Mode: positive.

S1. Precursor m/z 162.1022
strong (>30%): 162.102 [precursor]
medium (5-30%): 122.083 [C7H10N2+•]
weak (<5%): 94.878 121.075 [C7H9N2+] 122.071 [C6H8N3+] 135.091 [C8H11N2+]
Interpretation: The ion is C9H12N3+. (p = 1.00). RT 702 s.

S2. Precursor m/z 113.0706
strong (>30%): 69.045 [C3H5N2+] 113.071 [precursor]
medium (5-30%): 59.061 [C2H7N2+] 70.065 [C4H8N+] 72.081 72.937 83.060 [C4H7N2+] 96.081
weak (<5%): 55.018 [C3H3O+] 60.045 [C2H6NO+] 71.069 72.045 [C3H6NO+] 90.947 96.044 [C5H6NO+]
Interpretation: Likely formula C5H8N2O ([M+H]+, ion C5H9N2O+). (p = 0.90). RT 705 s.
Ranked candidates for C5H8N2O [M+H]+: 18% OCCn1ccnc1; 82% something else

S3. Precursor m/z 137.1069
strong (>30%): 137.107 [precursor]
medium (5-30%): 95.060 [C5H7N2+] 109.076 [C6H9N2+]
weak (<5%): 68.050 [C4H6N+] 69.045 [C3H5N2+] 94.065 [C6H8N+] 96.055 96.081 [C6H10N+] 97.064 97.076 [C5H9N2+] 110.060 110.071 110.096 [C7H12N+] 122.084 [C7H10N2+•]
Interpretation: The ion is C8H13N2+. (p = 0.98). RT 703 s.

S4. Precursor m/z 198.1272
strong (>30%): 91.054 [C7H7+] 115.964
medium (5-30%): 74.097 100.075 133.974 198.127 [precursor]
weak (<5%): 74.938
Interpretation: The ion is C14H16N+. (p = 0.97). RT 506 s.

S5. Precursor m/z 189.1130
strong (>30%): 189.114 [precursor]
medium (5-30%): 148.086 [C8H10N3+] 149.023 172.087 [C10H10N3+]
weak (<5%): 90.040
Interpretation: The ion is C10H13N4+. (p = 1.00). RT 512 s.

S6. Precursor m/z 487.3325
strong (>30%): 319.145 [C18H24O3P+] 375.208 [C22H32O3P+] 431.271 [C26H40O3P+]
medium (5-30%): 57.070 [C4H9+] 263.083 [C14H16O3P+]
weak (<5%): 51.052 102.130 278.254 394.014 400.292
Interpretation: Likely formula C30H47O3P ([M+H]+, ion C30H48O3P+). (p = 0.98). RT 555 s.
Ranked candidates for C30H47O3P [M+H]+: 8% CCP(=O)(Oc1ccc(C(C)(C)C)cc1C(C)(C)C)Oc1ccc(C(C)(C)C)cc1C(C)(C)C (in silico); 6% bis(2,4-ditert-butyl-6-methylphenyl) hydrogen phosphite, Cc1cc(C(C)(C)C)cc(C(C)(C)C)c1OP(O)Oc1c(C)cc(C(C)(C)C)cc1C(C)(C)C; 4% bis(2,4-ditert-butylphenyl) ethyl phosphite, CCOP(Oc1ccc(C(C)(C)C)cc1C(C)(C)C)Oc1ccc(C(C)(C)C)cc1C(C)(C)C; 4% bis(2,6-ditert-butyl-4-methylphenyl) hydrogen phosphite, Cc1cc(C(C)(C)C)c(OP(O)Oc2c(C(C)(C)C)cc(C)cc2C(C)(C)C)c(C(C)(C)C)c1; 78% something else

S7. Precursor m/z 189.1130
strong (>30%): 189.114 [precursor]
medium (5-30%): 148.087 [C8H10N3+] 172.087 [C10H10N3+]
weak (<5%): 51.049 91.936 104.056 108.055 [C5H6N3+] 132.984
Interpretation: The ion is C10H13N4+. (p = 0.95). RT 555 s.

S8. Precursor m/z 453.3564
strong (>30%): 95.085 [C7H11+]
medium (5-30%): 71.086 [C5H11+] 81.070 [C6H9+] 109.848 120.857 453.354 [precursor]
Interpretation: The ion is C27H49O5+. (p = 0.94). RT 526 s.
Ranked candidates for C27H48O5 [M+H]+: 6% C=CC(=O)OC(CCO)(CCCCCCCCCCCCCCCCC)OC(=O)C(=C)C; 94% something else

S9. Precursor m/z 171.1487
strong (>30%): 72.045 [C3H6NO+] 89.071 [C3H9N2O+] 171.149 [precursor]
medium (5-30%): 83.086 [C6H11+] 116.972
weak (<5%): 153.978
Interpretation: Likely formula C9H18N2O ([M+H]+, ion C9H19N2O+). (p = 0.95). RT 605 s.
Ranked candidates for C9H18N2O [M+H]+: 35% 3-Cyclohexyl-1,1-dimethylurea, CN(C)C(=O)NC1CCCCC1; 3% 3-(cyclohexylamino)propanamide, NC(=O)CCNC1CCCCC1; 62% something else

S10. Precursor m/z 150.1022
strong (>30%): 150.102 [precursor]
medium (5-30%): 68.050 [C4H6N+] 109.076 [C6H9N2+] 110.060 110.084 133.076 [C8H9N2+]
weak (<5%): 108.904 116.925 122.096
Interpretation: The ion is C8H12N3+. (p = 1.00). RT 700 s.

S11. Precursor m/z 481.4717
strong (>30%): 225.232 [C14H29N2+] 226.216 [C14H28NO+] 282.278 [C18H36NO+]
medium (5-30%): 60.007 [CH2NO2+] 60.093 85.042 243.242 281.295 [C18H37N2+] 299.304 481.477 [precursor]
Interpretation: Likely formula C30H60N2O2 ([M+H]+, ion C30H61N2O2+). (p = 0.95). RT 582 s.
Ranked candidates for C30H60N2O2 [M+H]+: 18% CCCCCCCCCCCCCCCC(=O)NCCNC(=O)CCCCCCCCCCC (in silico); 82% something else

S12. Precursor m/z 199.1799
strong (>30%): 74.097 [C4H12N+] 100.076 [C5H10NO+]
medium (5-30%): 90.976 91.054 [C7H7+] 92.058 117.959 135.970 158.153 [C9H20NO+] 199.179 [precursor]
weak (<5%): 66.082 72.044 [C3H6NO+] 83.086 [C6H11+] 125.960 157.101
Interpretation: Likely formula C11H22N2O ([M+H]+, ion C11H23N2O+). (p = 0.94). RT 514 s.
Ranked candidates for C11H22N2O [M+H]+: 38% 3-cyclohexyl-1,1-diethylurea, CCN(CC)C(=O)NC1CCCCC1; 62% something else

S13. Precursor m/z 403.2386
strong (>30%): 57.070 [C4H9+] 235.051 [C12H12O3P+] 291.114 [C16H20O3P+] 347.176 [C20H28O3P+]
medium (5-30%): 292.117 348.180
weak (<5%): 236.056 360.719
Interpretation: Likely formula C24H35O3P ([M+H]+, ion C24H36O3P+). (p = 0.97). RT 547 s.
Ranked candidates for C24H35O3P [M+H]+: 12% CC(C)(C)c1ccc(OP(O)Oc2ccc(C(C)(C)C)cc2C(C)(C)C)cc1; 9% CC(C)(C)c1ccc(OP(O)Oc2ccccc2C(C)(C)C)c(C(C)(C)C)c1; 4% CCCCOP(Oc1ccc(C(C)(C)C)cc1)Oc1ccc(C(C)(C)C)cc1 (in silico); 75% something else

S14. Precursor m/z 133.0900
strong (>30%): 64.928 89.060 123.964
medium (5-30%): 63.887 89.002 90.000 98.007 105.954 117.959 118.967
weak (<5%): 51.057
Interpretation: Not annotated. RT 701 s.

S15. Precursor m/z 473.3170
strong (>30%): 305.129 [C17H22O3P+] 361.192 [C21H30O3P+] 417.254 [C25H38O3P+]
medium (5-30%): 57.070 [C4H9+] 249.067 [C13H14O3P+] 362.196 473.318 [precursor]
weak (<5%): 306.132 418.258
Interpretation: Likely formula C29H45O3P ([M+H]+, ion C29H46O3P+). (p = 0.94). RT 543 s.
Ranked candidates for C29H45O3P [M+H]+: 25% CC(C)(C)c1ccc(OP(C)(=O)Oc2ccc(C(C)(C)C)cc2C(C)(C)C)c(C(C)(C)C)c1; 14% bis(2,4-ditert-butylphenyl) methyl phosphite, COP(Oc1ccc(C(C)(C)C)cc1C(C)(C)C)Oc1ccc(C(C)(C)C)cc1C(C)(C)C; 11% Cc1cc(C(C)(C)C)c(OP(O)Oc2ccc(C(C)(C)C)cc2C(C)(C)C)c(C(C)(C)C)c1; 50% something else

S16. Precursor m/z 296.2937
strong (>30%): 69.070 [C5H9+] 83.085 [C6H11+] 97.101 [C7H13+] 254.284 [C17H36N+] 296.293 [precursor]
medium (5-30%): 55.055 [C4H7+] 57.070 [C4H9+] 60.045 [C2H6NO+] 71.086 [C5H11+] 85.101 [C6H13+] 90.976 111.117 [C8H15+]
weak (<5%): 113.155 184.888
Interpretation: The ion is C19H38NO+. (p = 1.00). RT 705 s.

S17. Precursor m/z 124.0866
strong (>30%): 124.087 [precursor]
weak (<5%): 83.060 [C4H7N2+] 84.044 84.056 [C3H6N3+] 107.060 [C6H7N2+] 116.971
Interpretation: The ion is C6H10N3+. Likely class: Diazines. (p = 1.00). RT 562 s.

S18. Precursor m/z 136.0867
strong (>30%): 109.076 [C6H9N2+] 136.086 [precursor]
medium (5-30%): 94.899 95.060 [C5H7N2+]
weak (<5%): 81.070 [C6H9+] 91.054 96.068 107.085 116.972 121.923
Interpretation: The ion is C7H10N3+. (p = 1.00). RT 507 s.

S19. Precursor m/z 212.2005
strong (>30%): 83.085 [C6H11+] 97.101 [C7H13+] 170.190 [C11H24N+] 212.201 [precursor]
medium (5-30%): 55.055 [C4H7+] 57.070 [C4H9+] 60.045 [C2H6NO+] 69.070 [C5H9+] 91.054 [C7H7+] 111.117 [C8H15+] 129.048 145.042 153.163 [C11H21+]
weak (<5%): 195.130
Interpretation: The ion is C13H26NO+. (p = 1.00). RT 705 s.

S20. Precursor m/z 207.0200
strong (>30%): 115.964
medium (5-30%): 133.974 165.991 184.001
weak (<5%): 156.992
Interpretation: Not annotated. RT 594 s.

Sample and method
Organism: Mus musculus
Acquired on: Q Exactive
Preparation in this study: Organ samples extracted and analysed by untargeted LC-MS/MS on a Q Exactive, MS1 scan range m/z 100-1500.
Sex: female
Project: ABX 3D Mouse Plates 22-28
